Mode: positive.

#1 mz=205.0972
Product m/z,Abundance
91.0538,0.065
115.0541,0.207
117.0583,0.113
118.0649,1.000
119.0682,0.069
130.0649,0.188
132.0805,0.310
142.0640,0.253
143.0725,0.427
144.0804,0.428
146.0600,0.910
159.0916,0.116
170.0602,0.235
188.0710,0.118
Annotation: Neutral formula C11H12N2O2 ([M+H]+); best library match Tryptophan, SMILES NC(Cc1c[nH]c2ccccc12)C(=O)O. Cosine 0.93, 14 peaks. Observed at 78 s.
Peak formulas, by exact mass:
- 91.0538 C7H7+ loss of C4H6N2O2
- 115.0541 C9H7+ loss of C2H6N2O2
- 118.0649 C8H8N+ (piece *c1c[nH]c2ccccc12)
- 130.0649 C9H8N+ indolylmethyl (quinolinium)
- 132.0805 C9H10N+ (piece *Cc1c[nH]c2ccccc12)
- 142.0640 C10H8N+ loss of CH5NO2
- 144.0804 C10H10N+ loss of CH3NO2
- 146.0600 C9H8NO+ loss of C2H5NO
- 159.0916 C10H11N2+ tryptophan immonium
- 170.0602 C11H8NO+ loss of H2O + NH3
- 188.0710 C11H10NO2+ loss of NH3

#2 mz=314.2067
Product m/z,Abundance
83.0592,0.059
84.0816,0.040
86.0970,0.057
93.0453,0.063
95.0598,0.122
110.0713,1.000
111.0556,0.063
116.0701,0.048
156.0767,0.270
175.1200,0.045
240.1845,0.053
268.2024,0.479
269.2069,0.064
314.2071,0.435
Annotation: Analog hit: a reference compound | CCCCCCCCC(=O)NC(Cc1c[nH]cn1)C(=O)O | [M+H]+ | delta +18.0106 | +H2O. 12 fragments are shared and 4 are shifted. That gives C15H28N3O4+. Most simply water added: a hydrated form, or a less dehydrated ion of the same compound, position undetermined. The formula is firmer than the structure. Observed at 94 s.
Peak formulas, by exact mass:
- 83.0592 C4H7N2+
- 84.0816 C5H10N+
- 86.0970 C5H12N+
- 93.0453 C5H5N2+
- 95.0598 C5H7N2+
- 110.0713 C5H8N3+
- 111.0556 C5H7N2O+
- 116.0701 C5H10NO2+ loss of C10H18N2O2
- 156.0767 C6H10N3O2+ loss of C9H18O2
- 268.2024 C14H26N3O2+ loss of CH2O2
- 314.2071 C15H28N3O4+ precursor

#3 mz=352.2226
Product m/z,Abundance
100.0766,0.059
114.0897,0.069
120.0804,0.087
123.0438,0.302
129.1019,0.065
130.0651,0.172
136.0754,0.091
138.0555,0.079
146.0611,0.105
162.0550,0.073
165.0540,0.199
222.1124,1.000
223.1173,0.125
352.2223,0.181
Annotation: Ion C18H30N3O4+, likely [M+H]+ of C18H29N3O4; structure open. (p = 0.80). Observed at 101 s.
Peak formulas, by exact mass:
- 100.0766 C5H10NO+
- 114.0897 C6H12NO+
- 123.0438 C7H7O2+
- 129.1019 C6H13N2O+
- 130.0651 C9H8N+
- 136.0754 C8H10NO+
- 138.0555 C7H8NO2+
- 146.0611 C9H8NO+
- 162.0550 C9H8NO2+ loss of C9H22N2O2
- 165.0540 C9H9O3+ loss of C9H21N3O
- 222.1124 C12H16NO3+ loss of C6H14N2O
- 352.2223 C18H30N3O4+ precursor
Chance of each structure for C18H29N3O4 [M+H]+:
- CC(=O)NCCCCNCCCNC(=O)CCc1ccc(O)c(O)c1 (in silico): 0.14
- CC(=O)NCCCNCCCCNC(=O)CCc1ccc(O)c(O)c1 (in silico): 0.06
- not listed: 0.80

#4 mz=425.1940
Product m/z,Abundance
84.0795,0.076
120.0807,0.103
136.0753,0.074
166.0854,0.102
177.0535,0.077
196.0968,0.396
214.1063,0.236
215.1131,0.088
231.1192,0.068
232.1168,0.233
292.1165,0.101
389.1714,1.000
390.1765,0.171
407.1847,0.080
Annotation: Ion C20H29N2O8+, likely [M+H]+ of C20H28N2O8; structure open. Class: Carboxylic acids and derivatives. (p = 0.94). Observed at 119 s.
Peak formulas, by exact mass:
- 84.0795 C5H10N+
- 136.0753 C8H10NO+
- 166.0854 C9H12NO2+
- 177.0535 C10H9O3+
- 196.0968 C10H14NO3+
- 214.1063 C10H16NO4+
- 232.1168 C10H18NO5+ loss of C10H11NO3
- 292.1165 C15H18NO5+ loss of C5H11NO3
- 389.1714 C20H25N2O6+ loss of 2 H2O
Chance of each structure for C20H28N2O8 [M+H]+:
- O=C(O)C(Cc1ccccc1)NC(=O)C1CCCN1CC(=O)C(O)C(O)C(O)CO (in silico): 0.18
- O=C(O)C(Cc1ccccc1)NC(=O)C1CCCN1CC1(O)OC(CO)C(O)C1O (in silico): 0.06
- not listed: 0.76

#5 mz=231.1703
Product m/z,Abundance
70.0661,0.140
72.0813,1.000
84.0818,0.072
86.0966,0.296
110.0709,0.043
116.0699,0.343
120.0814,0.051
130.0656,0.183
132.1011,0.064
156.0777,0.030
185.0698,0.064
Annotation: Ion C11H23N2O3+, likely [M+H]+ of C11H22N2O3; structure open. (p = 0.96). Observed at 99 s.
Peak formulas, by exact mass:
- 70.0661 C4H8N+ loss of C7H15NO3
- 72.0813 C4H10N+ loss of C7H13NO3
- 84.0818 C5H10N+ loss of C6H13NO3
- 86.0966 C5H12N+ loss of C6H11NO3
- 116.0699 C5H10NO2+ loss of C6H13NO
- 132.1011 C6H14NO2+ loss of C5H9NO

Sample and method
Organism: Mus musculus
Instrument: maXis
Preparation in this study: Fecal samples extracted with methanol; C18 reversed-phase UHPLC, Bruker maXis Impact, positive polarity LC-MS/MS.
Method: C18 RP-UHPLC, positive mode, maXis Impact
Extract: methanol
Material: feces
Study: SEED Mouse Fecal
Tags: mouse, fecal, SEED
